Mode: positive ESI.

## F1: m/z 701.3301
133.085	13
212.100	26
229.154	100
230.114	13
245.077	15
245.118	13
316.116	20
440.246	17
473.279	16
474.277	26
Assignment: Formula C35H41FN10O5 ([M+H]+), rings plus double bonds: 20. No structure assigned. Eluted at 6.3 min.
Peaks: m/z 229.154 C11H21N2O3+; m/z 245.118 C12H18FO4+; m/z 440.246 C24H31FN5O2+

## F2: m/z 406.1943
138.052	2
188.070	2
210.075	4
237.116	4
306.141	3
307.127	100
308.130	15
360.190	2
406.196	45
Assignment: C18H29N3NaO6+; most likely C18H29N3O6 as [M+Na]+. No structure assigned. Eluted at 6.4 min.
Peaks: m/z 307.127 C13H20N2NaO5+ (loss of C5H9NO); m/z 406.196 precursor

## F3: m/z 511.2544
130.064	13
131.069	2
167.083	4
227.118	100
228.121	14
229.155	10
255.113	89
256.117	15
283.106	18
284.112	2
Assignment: C27H35N4O6+; most likely C27H34N4O6 as [M+H]+. No structure assigned. Eluted at 6.5 min.
Peaks: m/z 130.064 C9H8N+; m/z 227.118 C14H15N2O+; m/z 229.155 C11H21N2O3+; m/z 255.113 C15H15N2O2+

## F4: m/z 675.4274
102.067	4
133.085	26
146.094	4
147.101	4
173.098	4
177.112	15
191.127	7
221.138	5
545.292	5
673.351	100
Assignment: No annotation. Eluted at 6.9 min.

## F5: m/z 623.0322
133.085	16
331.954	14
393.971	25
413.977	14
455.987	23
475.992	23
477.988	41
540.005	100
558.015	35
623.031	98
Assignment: Unknown. Eluted at 7.3 min.

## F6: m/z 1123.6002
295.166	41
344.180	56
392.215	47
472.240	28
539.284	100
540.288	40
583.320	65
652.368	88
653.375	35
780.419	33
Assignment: Not annotated. Eluted at 7.5 min.

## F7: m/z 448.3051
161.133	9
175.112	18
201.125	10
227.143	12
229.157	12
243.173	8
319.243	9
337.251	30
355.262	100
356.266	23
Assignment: Composition C26H42NO5+; not identified further. Eluted at 7.7 min.
Peaks: m/z 161.133 C12H17+; m/z 175.112 C12H15O+; m/z 227.143 C16H19O+; m/z 319.243 C24H31+; m/z 337.251 C24H33O+; m/z 355.262 C24H35O2+ (loss of C2H7NO3)

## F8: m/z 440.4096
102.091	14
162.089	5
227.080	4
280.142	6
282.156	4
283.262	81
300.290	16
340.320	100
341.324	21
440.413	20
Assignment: C27H54NO3+; most likely C27H53NO3 as [M+H]+. No structure assigned. Class: Fatty Acyls. Eluted at 7.8 min.
Peaks: m/z 102.091 C5H12NO+; m/z 283.262 C18H35O2+; m/z 300.290 C18H38NO2+; m/z 340.320 C21H42NO2+; m/z 440.413 precursor
Ranked candidates for C27H53NO3 [M+H]+: CCCCCCCCCCCCCCCC(=O)OCCN1C(C)(C)CC(O)CC1(C)C (in silico) (0.21); none of these (0.79)

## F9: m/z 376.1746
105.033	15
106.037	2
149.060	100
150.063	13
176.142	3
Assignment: C20H22O6, seen as [M+NH4]+; assigned to Triethylene glycol dibenzoate, O=C(OCCOCCOCCOC(=O)c1ccccc1)c1ccccc1. Class: Benzene and substituted derivatives. Eluted at 7.9 min.
Peaks: m/z 105.033 C7H5O+ benzoyl; m/z 149.060 C9H9O2+
Ranked candidates for C20H22O6 [M+NH4]+: Triethylene glycol dibenzoate, O=C(OCCOCCOCCOC(=O)c1ccccc1)c1ccccc1 (0.97); none of these (0.03)

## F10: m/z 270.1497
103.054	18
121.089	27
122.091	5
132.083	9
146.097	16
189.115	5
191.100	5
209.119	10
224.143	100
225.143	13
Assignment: C17H20NO2+; most likely C17H19NO2 as [M+H]+. No structure assigned. Class: Carboxylic acids and derivatives. Eluted at 8.1 min.
Peaks: m/z 103.054 C8H7+; m/z 121.089 C8H11N+•; m/z 146.097 C10H12N+; m/z 224.143 C16H18N+ (loss of CH2O2)
Ranked candidates for C17H19NO2 [M+H]+: Cc1cc(C)cc(NC(Cc2ccccc2)C(=O)O)c1 (in silico) (0.12); 2-(3,4-dimethylanilino)-3-phenylpropanoic acid, Cc1ccc(NC(Cc2ccccc2)C(=O)O)cc1C (0.03); 2-(2,6-dimethylanilino)-3-phenylpropanoic acid, Cc1cccc(C)c1NC(Cc1ccccc1)C(=O)O (0.03); none of these (0.82)

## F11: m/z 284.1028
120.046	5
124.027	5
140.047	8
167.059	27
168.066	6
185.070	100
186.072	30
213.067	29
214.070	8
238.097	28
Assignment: C15H14N3O3+; most likely C15H13N3O3 as [M+H]+. No structure assigned. Class: Indoles and derivatives. Eluted at 8.2 min.
Peaks: m/z 167.059 C11H7N2+; m/z 168.066 C8H10NO3+; m/z 185.070 C11H9N2O+ (loss of C4H5NO2); m/z 213.067 C12H9N2O2+ (loss of C3H5NO); m/z 238.097 C14H12N3O+ (loss of CH2O2)
Ranked candidates for C15H13N3O3 [M+H]+: 2-(9H-pyrido[3,4-b]indole-3-carbonylamino)propanoic acid, CC(NC(=O)c1cc2c(cn1)[nH]c1ccccc12)C(=O)O (0.51); CC(NC(=O)c1nccc2c1[nH]c1ccccc12)C(=O)O (in silico) (0.08); none of these (0.41)

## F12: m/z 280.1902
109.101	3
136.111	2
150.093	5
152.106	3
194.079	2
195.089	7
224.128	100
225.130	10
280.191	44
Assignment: C16H26NO3+; most likely C16H25NO3 as [M+H]+. No structure assigned. Eluted at 8.6 min.
Peaks: m/z 224.128 C12H18NO3+ (loss of C4H8); m/z 280.191 precursor

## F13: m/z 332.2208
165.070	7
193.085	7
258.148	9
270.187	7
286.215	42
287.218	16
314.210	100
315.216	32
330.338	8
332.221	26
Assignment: Composition C20H30NO3+; not identified further. Eluted at 8.7 min.
Peaks: m/z 165.070 C13H9+; m/z 193.085 C11H13O3+; m/z 258.148 C16H20NO2+ (loss of C4H10O); m/z 286.215 C19H28NO+ (loss of CH2O2); m/z 314.210 C20H28NO2+ (loss of H2O); m/z 332.221 precursor

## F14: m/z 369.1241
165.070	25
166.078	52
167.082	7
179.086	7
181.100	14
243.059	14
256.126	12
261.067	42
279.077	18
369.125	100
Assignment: Composition C21H22O4P+; not identified further. Class: Organic phosphoric acids and derivatives. Eluted at 9.0 min.
Peaks: m/z 165.070 C13H9+; m/z 166.078 C13H10+•; m/z 179.086 C14H11+; m/z 181.100 C14H13+; m/z 261.067 C14H14O3P+; m/z 279.077 C14H16O4P+ (loss of C7H6); m/z 369.125 precursor

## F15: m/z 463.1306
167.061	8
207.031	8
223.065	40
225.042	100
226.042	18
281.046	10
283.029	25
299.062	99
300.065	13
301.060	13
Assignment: Composition C23H22F3N2O3S+; not identified further. Eluted at 9.2 min.
Peaks: m/z 207.031 C5H10F3O3S+; m/z 223.065 C11H13NO2S+•; m/z 281.046 C11H12F3O3S+; m/z 283.029 C15H9NO3S+•; m/z 299.062 C16H9F2N2O2+; m/z 301.060 C16H11F2N2S+

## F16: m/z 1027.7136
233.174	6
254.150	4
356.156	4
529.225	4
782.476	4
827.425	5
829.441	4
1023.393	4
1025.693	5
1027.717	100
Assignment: Unassigned. Eluted at 9.2 min.

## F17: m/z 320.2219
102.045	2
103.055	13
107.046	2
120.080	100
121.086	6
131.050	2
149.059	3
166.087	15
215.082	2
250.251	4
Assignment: Phe-C10:0, C19H29NO3, [M+H]+, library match (level 2). SMILES CCCCCCCCCC(=O)NC(Cc1ccccc1)C(=O)O. Eluted at 9.5 min.
Peaks: m/z 120.080 C8H10N+ phenylalanine immonium; m/z 149.059 C9H9O2+

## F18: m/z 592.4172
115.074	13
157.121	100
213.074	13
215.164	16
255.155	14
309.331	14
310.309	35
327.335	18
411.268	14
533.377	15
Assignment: Unassigned. Eluted at 10.7 min.

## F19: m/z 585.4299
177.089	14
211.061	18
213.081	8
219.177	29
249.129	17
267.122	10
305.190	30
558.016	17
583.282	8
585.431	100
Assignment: Not annotated. Eluted at 10.8 min.

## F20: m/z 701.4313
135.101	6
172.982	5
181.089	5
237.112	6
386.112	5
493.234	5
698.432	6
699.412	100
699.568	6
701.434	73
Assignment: No annotation. Eluted at 11.6 min.

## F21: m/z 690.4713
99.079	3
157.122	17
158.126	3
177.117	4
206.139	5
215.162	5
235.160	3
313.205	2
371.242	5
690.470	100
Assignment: No annotation. Eluted at 11.7 min.

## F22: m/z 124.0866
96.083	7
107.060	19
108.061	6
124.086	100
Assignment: C6H10N3+; most likely C6H9N3 as [M+H]+. No structure assigned. Eluted at 13.0 min.
Peaks: m/z 107.060 C6H7N2+ (loss of NH3); m/z 124.086 precursor
Ranked candidates for C6H9N3 [M+H]+: benzene-1,3,5-triamine, Nc1cc(N)cc(N)c1 (0.34); benzene-1,2,4-triamine, Nc1ccc(N)c(N)c1 (0.14); none of these (0.52)

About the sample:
Organism or sample type: Staphylococcus aureus
MS platform: maXis
Preparation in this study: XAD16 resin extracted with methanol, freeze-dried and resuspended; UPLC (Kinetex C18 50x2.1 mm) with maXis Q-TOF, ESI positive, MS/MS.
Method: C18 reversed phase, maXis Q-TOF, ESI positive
Material: culture XAD16 extract
Medium: BHI with XAD16
Treatment: monoculture
Extract: methanol-water (4:1)
Setting: anaerobic
Strain: JE2
Study: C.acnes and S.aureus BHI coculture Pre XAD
